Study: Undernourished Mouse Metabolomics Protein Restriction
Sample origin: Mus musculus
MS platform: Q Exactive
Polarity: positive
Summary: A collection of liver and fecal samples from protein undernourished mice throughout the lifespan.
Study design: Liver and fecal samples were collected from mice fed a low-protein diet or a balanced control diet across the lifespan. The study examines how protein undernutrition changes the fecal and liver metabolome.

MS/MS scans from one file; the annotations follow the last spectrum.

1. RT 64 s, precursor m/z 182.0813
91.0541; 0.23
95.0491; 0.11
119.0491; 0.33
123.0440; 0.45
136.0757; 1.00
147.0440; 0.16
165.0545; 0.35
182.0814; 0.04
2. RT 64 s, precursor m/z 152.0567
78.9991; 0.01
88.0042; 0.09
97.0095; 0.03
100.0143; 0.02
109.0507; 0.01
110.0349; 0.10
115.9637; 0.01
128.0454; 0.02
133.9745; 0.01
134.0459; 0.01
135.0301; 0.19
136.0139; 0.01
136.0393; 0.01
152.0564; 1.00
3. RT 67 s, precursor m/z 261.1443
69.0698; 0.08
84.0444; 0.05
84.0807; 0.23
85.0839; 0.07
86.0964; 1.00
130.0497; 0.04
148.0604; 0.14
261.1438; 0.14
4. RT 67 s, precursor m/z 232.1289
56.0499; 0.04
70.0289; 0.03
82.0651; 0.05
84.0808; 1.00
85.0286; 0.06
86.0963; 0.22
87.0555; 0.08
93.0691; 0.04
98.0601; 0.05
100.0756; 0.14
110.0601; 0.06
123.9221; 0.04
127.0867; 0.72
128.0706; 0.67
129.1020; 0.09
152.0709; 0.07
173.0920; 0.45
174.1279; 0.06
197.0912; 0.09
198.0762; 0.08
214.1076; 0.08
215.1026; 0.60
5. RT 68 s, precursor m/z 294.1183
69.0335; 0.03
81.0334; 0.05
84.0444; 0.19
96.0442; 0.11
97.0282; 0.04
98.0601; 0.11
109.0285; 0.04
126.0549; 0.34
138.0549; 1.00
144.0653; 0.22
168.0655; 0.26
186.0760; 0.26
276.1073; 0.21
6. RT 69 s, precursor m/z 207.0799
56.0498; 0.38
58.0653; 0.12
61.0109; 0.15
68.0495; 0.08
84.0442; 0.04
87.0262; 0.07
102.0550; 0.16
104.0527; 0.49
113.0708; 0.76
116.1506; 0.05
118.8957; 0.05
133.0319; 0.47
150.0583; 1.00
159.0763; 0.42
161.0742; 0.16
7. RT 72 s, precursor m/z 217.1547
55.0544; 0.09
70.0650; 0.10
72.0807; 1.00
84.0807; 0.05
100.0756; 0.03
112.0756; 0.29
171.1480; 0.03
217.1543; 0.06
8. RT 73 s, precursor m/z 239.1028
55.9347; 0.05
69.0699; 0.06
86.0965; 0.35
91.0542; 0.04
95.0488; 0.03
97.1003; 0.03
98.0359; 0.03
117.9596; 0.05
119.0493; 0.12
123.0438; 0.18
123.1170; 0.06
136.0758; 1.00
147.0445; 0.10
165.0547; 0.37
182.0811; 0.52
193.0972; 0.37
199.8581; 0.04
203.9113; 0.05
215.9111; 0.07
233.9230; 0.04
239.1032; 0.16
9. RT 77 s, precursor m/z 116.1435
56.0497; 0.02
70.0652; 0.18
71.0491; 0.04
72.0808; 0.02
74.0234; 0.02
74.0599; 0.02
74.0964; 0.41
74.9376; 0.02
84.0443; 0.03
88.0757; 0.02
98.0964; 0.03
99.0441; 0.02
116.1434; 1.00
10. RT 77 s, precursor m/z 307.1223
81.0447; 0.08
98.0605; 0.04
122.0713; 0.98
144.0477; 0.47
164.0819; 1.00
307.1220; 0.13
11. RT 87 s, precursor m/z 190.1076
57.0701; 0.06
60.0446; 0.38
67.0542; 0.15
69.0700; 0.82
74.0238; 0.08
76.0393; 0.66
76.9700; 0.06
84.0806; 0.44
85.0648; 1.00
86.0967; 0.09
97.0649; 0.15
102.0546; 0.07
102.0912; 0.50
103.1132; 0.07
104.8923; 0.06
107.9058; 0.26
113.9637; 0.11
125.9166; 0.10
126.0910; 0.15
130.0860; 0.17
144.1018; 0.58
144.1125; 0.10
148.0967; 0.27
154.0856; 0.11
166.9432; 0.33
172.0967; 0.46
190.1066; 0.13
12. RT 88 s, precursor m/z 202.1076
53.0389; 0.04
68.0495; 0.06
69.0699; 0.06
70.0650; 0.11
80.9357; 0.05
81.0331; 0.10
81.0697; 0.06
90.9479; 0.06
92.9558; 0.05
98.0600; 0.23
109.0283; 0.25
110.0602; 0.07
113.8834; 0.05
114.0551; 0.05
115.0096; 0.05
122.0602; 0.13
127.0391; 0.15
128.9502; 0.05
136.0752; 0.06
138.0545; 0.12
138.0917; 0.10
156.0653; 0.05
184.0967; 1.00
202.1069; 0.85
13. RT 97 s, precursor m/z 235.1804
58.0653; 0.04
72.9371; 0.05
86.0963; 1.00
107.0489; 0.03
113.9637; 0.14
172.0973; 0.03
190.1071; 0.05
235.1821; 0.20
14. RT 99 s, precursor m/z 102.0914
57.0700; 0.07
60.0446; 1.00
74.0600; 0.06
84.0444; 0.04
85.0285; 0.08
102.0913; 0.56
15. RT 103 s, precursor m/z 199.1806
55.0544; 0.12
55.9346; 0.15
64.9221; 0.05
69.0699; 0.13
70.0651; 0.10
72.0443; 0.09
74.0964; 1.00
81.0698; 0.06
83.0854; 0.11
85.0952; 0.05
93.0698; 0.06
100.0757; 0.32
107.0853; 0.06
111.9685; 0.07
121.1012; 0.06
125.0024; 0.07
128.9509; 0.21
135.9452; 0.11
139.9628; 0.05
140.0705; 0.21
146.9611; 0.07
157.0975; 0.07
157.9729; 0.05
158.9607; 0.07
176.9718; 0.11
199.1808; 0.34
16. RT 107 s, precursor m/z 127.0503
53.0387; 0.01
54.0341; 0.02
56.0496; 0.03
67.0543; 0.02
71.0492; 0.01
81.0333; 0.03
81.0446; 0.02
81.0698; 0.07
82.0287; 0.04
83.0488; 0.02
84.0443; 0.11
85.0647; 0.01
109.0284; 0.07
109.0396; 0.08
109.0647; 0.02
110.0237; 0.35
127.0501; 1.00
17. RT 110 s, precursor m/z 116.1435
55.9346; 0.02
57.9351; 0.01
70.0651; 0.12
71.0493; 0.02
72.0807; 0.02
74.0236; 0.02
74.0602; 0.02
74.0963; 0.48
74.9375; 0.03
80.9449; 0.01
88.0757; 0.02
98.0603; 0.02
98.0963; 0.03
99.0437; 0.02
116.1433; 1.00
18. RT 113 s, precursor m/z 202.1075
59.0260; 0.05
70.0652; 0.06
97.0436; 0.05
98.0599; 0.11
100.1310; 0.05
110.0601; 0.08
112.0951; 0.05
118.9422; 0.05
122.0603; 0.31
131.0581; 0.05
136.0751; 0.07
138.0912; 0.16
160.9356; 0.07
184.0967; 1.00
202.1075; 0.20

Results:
1 (182.0813): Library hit: Tyrosine; C9H11NO3; [M+H]+; NC(Cc1ccc(O)cc1)C(=O)O.
Peak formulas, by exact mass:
  m/z 91.0541 C7H7+ loss of C2H5NO3
  m/z 95.0491 C6H7O+ loss of C3H5NO2
  m/z 119.0491 C8H7O+ loss of CH5NO2
  m/z 123.0440 C7H7O2+ loss of C2H5NO
  m/z 136.0757 C8H10NO+ loss of CH2O2
  m/z 147.0440 C9H7O2+ loss of H2O + NH3
  m/z 165.0545 C9H9O3+ loss of NH3
  m/z 182.0814 C9H12NO3+ (precursor)
2 (152.0567): Composition C5H6N5O+; not identified further.
Peak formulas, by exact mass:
  m/z 109.0507 C4H5N4+ loss of HNCO
  m/z 110.0349 C4H4N3O+ loss of CH2N2
  m/z 134.0459 C5H4N5+ loss of H2O
  m/z 135.0301 C5H3N4O+ loss of NH3
  m/z 152.0564 C5H6N5O+ (precursor)
3 (261.1443): Tentative: Leu-Glu (C11H20N2O5, [M+H]+), CC(C)CC(N)C(=O)NC(CCC(=O)O)C(=O)O, or a close isomer.
Peak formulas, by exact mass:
  m/z 69.0698 C5H9+
  m/z 84.0444 C4H6NO+
  m/z 84.0807 C5H10N+
  m/z 86.0964 C5H12N+
  m/z 130.0497 C5H8NO3+
  m/z 148.0604 C5H10NO4+
  m/z 261.1438 C11H21N2O5+ (precursor)
4 (232.1289): Ion C9H18N3O4+, likely [M+H]+ of C9H17N3O4; structure open.
Peak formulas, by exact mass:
  m/z 56.0499 C3H6N+
  m/z 82.0651 C5H8N+
  m/z 84.0808 C5H10N+
  m/z 85.0286 C4H5O2+
  m/z 86.0963 C5H12N+
  m/z 87.0555 C3H7N2O+
  m/z 98.0601 C5H8NO+
  m/z 100.0756 C5H10NO+
  m/z 110.0601 C6H8NO+
  m/z 127.0867 C6H11N2O+
  m/z 128.0706 C6H10NO2+
  m/z 129.1020 C6H13N2O+
  m/z 152.0709 C8H10NO2+ loss of CH8N2O2
  m/z 173.0920 C7H13N2O3+ loss of C2H5NO
  m/z 197.0912 C9H13N2O3+ loss of H2O + NH3
  m/z 215.1026 C9H15N2O4+ loss of NH3
Chance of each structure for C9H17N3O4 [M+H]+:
  0.48 N-acetylhomocitrulline, CC(=O)NC(CCCCNC(N)=O)C(=O)O
  0.52 something else
5 (294.1183): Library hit: N-Acetylmuramic Acid; C11H19NO8; [M+H]+; CC(=O)NC1C(O)OC(CO)C(O)C1OC(C)C(=O)O.
Peak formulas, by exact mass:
  m/z 81.0334 C5H5O+
  m/z 84.0444 C4H6NO+
  m/z 96.0442 C5H6NO+
  m/z 97.0282 C5H5O2+
  m/z 98.0601 C5H8NO+
  m/z 109.0285 C6H5O2+
  m/z 126.0549 C6H8NO2+
  m/z 138.0549 C7H8NO2+
  m/z 144.0653 C6H10NO3+
  m/z 168.0655 C8H10NO3+
  m/z 186.0760 C8H12NO4+
  m/z 276.1073 C11H18NO7+ loss of H2O
6 (207.0799): C7H14N2O3S, [M+H]+: Glycyl-dl-methionine or an isomer (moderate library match). N(C(=O)CN)C(CCSC)C(=O)O.
Peak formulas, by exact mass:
  m/z 56.0498 C3H6N+
  m/z 61.0109 C2H5S+
  m/z 68.0495 C4H6N+
  m/z 84.0442 C4H6NO+
  m/z 102.0550 C4H8NO2+
  m/z 104.0527 C4H10NS+
  m/z 113.0708 C5H9N2O+ loss of C2H6O2S
  m/z 133.0319 C5H9O2S+ loss of C2H6N2O
  m/z 150.0583 C5H12NO2S+ loss of C2H3NO
  m/z 159.0763 C6H11N2O3+ loss of CH4S
  m/z 161.0742 C6H13N2OS+ loss of CH2O2
7 (217.1547): Ion C10H21N2O3+, likely [M+H]+ of C10H20N2O3; structure open. (p = 0.98).
Peak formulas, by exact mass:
  m/z 55.0544 C4H7+
  m/z 70.0650 C4H8N+
  m/z 72.0807 C4H10N+
  m/z 84.0807 C5H10N+
  m/z 112.0756 C6H10NO+
  m/z 217.1543 C10H21N2O3+ (precursor)
8 (239.1028): C11H14N2O4, seen as [M+H]+. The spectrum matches Gly-Tyr, C(N)C(=O)NC(Cc1ccc(O)cc1)C(=O)O (MSI level 2).
Peak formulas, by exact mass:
  m/z 91.0542 C7H7+ benzyl/tropylium
  m/z 95.0488 C6H7O+ (piece *c1ccc(O)cc1)
  m/z 119.0493 C8H7O+
  m/z 123.0438 C7H7O2+
  m/z 136.0758 C8H10NO+ tyrosine immonium
  m/z 147.0445 C9H7O2+ loss of C2H8N2O2
  m/z 165.0547 C9H9O3+ (piece *C(Cc1ccc(O)cc1)C(=O)O)
  m/z 182.0811 C9H12NO3+ (piece *NC(Cc1ccc(O)cc1)C(=O)O)
  m/z 193.0972 C10H13N2O2+ loss of CH2O2
  m/z 239.1032 C11H15N2O4+ (precursor)
9 (116.1435): Ion C7H18N+, likely [M+H]+ of C7H17N; structure open.
Peak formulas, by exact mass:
  m/z 72.0808 C4H10N+ loss of C3H8
  m/z 74.0964 C4H12N+ loss of C3H6
  m/z 116.1434 C7H18N+ (precursor)
Chance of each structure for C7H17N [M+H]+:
  0.09 N,N-diethylpropan-2-amine, CCN(CC)C(C)C
  0.08 N-methyl-N-propan-2-ylpropan-2-amine, CC(C)N(C)C(C)C
  0.06 CCCN(CC)CC
  0.04 methanidyl(dipropyl)azanium, [CH2-][NH+](CCC)CCC
  0.73 something else
10 (307.1223): Ion C14H19N4O2S+, likely [M]+ of C14H19N4O2S; structure open. (p = 0.99).
Peak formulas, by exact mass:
  m/z 81.0447 C4H5N2+
  m/z 122.0713 C6H8N3+
  m/z 144.0477 C6H10NOS+
  m/z 164.0819 C8H10N3O+
  m/z 307.1220 C14H19N4O2S+ (precursor)
Chance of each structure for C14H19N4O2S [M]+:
  0.20 CC(=O)Nc1nc(C)ncc1C[n+]1csc(CCO)c1C (in silico)
  0.09 CC(=O)OCCc1sc[n+](Cc2cnc(C)nc2N)c1C
  0.03 CC(=O)Nc1ccc(C[n+]2csc(CCO)c2C)c(N)n1
  0.68 something else
11 (190.1076): Composition C8H16NO4+; not identified further.
Peak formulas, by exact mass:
  m/z 57.0701 C4H9+
  m/z 60.0446 C2H6NO+
  m/z 67.0542 C5H7+
  m/z 69.0700 C5H9+
  m/z 74.0238 C2H4NO2+
  m/z 76.0393 C2H6NO2+
  m/z 84.0806 C5H10N+
  m/z 85.0648 C5H9O+
  m/z 86.0967 C5H12N+
  m/z 97.0649 C6H9O+ loss of C2H7NO3
  m/z 102.0546 C4H8NO2+ loss of C4H8O2
  m/z 102.0912 C5H12NO+ loss of C3H4O3
  m/z 126.0910 C7H12NO+ loss of CH2O2 + H2O
  m/z 130.0860 C6H12NO2+ loss of C2H4O2
  m/z 144.1018 C7H14NO2+ loss of CH2O2
  m/z 148.0967 C6H14NO3+ loss of C2H2O
  m/z 154.0856 C8H12NO2+ loss of 2 H2O
  m/z 172.0967 C8H14NO3+ loss of H2O
  m/z 190.1066 C8H16NO4+ (precursor)
12 (202.1076): Composition C9H16NO4+; not identified further. (p = 0.97).
Peak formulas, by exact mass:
  m/z 53.0389 C4H5+
  m/z 68.0495 C4H6N+
  m/z 69.0699 C5H9+
  m/z 70.0650 C4H8N+
  m/z 81.0331 C5H5O+
  m/z 81.0697 C6H9+
  m/z 98.0600 C5H8NO+
  m/z 109.0283 C6H5O2+ loss of C3H11NO2
  m/z 110.0602 C6H8NO+ loss of C3H8O3
  m/z 114.0551 C5H8NO2+ loss of C4H8O2
  m/z 122.0602 C7H8NO+ loss of C2H8O3
  m/z 127.0391 C6H7O3+ loss of C3H9NO
  m/z 136.0752 C8H10NO+ loss of CH6O3
  m/z 138.0545 C7H8NO2+ loss of C2H8O2
  m/z 138.0917 C8H12NO+ loss of CH2O2 + H2O
  m/z 156.0653 C7H10NO3+ loss of C2H6O
  m/z 184.0967 C9H14NO3+ loss of H2O
  m/z 202.1069 C9H16NO4+ (precursor)
13 (235.1804): Ion C14H23N2O+, likely [M+H]+ of C14H22N2O; structure open.
Peak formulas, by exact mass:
  m/z 58.0653 C3H8N+
  m/z 86.0963 C5H12N+
  m/z 235.1821 C14H23N2O+ (precursor)
14 (102.0914): Composition C5H12NO+; not identified further. (p = 1.00).
Peak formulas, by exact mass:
  m/z 57.0700 C4H9+ loss of CH3NO
  m/z 60.0446 C2H6NO+ loss of C3H6
  m/z 74.0600 C3H8NO+ loss of C2H4
  m/z 102.0913 C5H12NO+ (precursor)
15 (199.1806): Ion C11H23N2O+, likely [M+H]+ of C11H22N2O; structure open. (p = 0.92).
Peak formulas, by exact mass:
  m/z 55.0544 C4H7+
  m/z 69.0699 C5H9+
  m/z 70.0651 C4H8N+
  m/z 72.0443 C3H6NO+
  m/z 74.0964 C4H12N+
  m/z 81.0698 C6H9+
  m/z 83.0854 C6H11+
  m/z 93.0698 C7H9+
  m/z 100.0757 C5H10NO+ loss of C6H13N
  m/z 107.0853 C8H11+ loss of C3H12N2O
  m/z 121.1012 C9H13+ loss of C2H10N2O
  m/z 199.1808 C11H23N2O+ (precursor)
Chance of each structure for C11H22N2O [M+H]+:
  0.45 3-cyclohexyl-1,1-diethylurea, CCN(CC)C(=O)NC1CCCCC1
  0.55 something else
16 (127.0503): [M+H]+ of C5H6N2O2. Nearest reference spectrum Thymine, Cc1c[nH]c(=O)[nH]c1=O; the fit is partial, so an isomer is as likely.
Peak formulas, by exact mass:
  m/z 54.0341 C3H4N+ loss of C2H3NO2
  m/z 56.0496 C3H6N+ loss of C2HNO2
  m/z 81.0446 C4H5N2+ loss of CH2O2
  m/z 82.0287 C4H4NO+ loss of CH3NO
  m/z 84.0443 C4H6NO+ loss of HNCO
  m/z 109.0396 C5H5N2O+ loss of H2O
  m/z 110.0237 C5H4NO2+ loss of NH3
  m/z 127.0501 C5H7N2O2+ (precursor)
17 (116.1435): Ion C7H18N+, likely [M+H]+ of C7H17N; structure open. (p = 0.96).
Peak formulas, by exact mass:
  m/z 72.0807 C4H10N+ loss of C3H8
  m/z 74.0963 C4H12N+ loss of C3H6
  m/z 116.1433 C7H18N+ (precursor)
Chance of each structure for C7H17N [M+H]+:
  0.09 N,N-diethylpropan-2-amine, CCN(CC)C(C)C
  0.08 N-methyl-N-propan-2-ylpropan-2-amine, CC(C)N(C)C(C)C
  0.06 CCCN(CC)CC
  0.04 methanidyl(dipropyl)azanium, [CH2-][NH+](CCC)CCC
  0.73 something else
18 (202.1075): Composition C9H16NO4+; not identified further. (p = 0.99).
Peak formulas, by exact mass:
  m/z 70.0652 C4H8N+
  m/z 98.0599 C5H8NO+
  m/z 110.0601 C6H8NO+ loss of C3H8O3
  m/z 122.0603 C7H8NO+ loss of C2H8O3
  m/z 136.0751 C8H10NO+ loss of CH6O3
  m/z 138.0912 C8H12NO+ loss of CH2O2 + H2O
  m/z 184.0967 C9H14NO3+ loss of H2O
  m/z 202.1075 C9H16NO4+ (precursor)
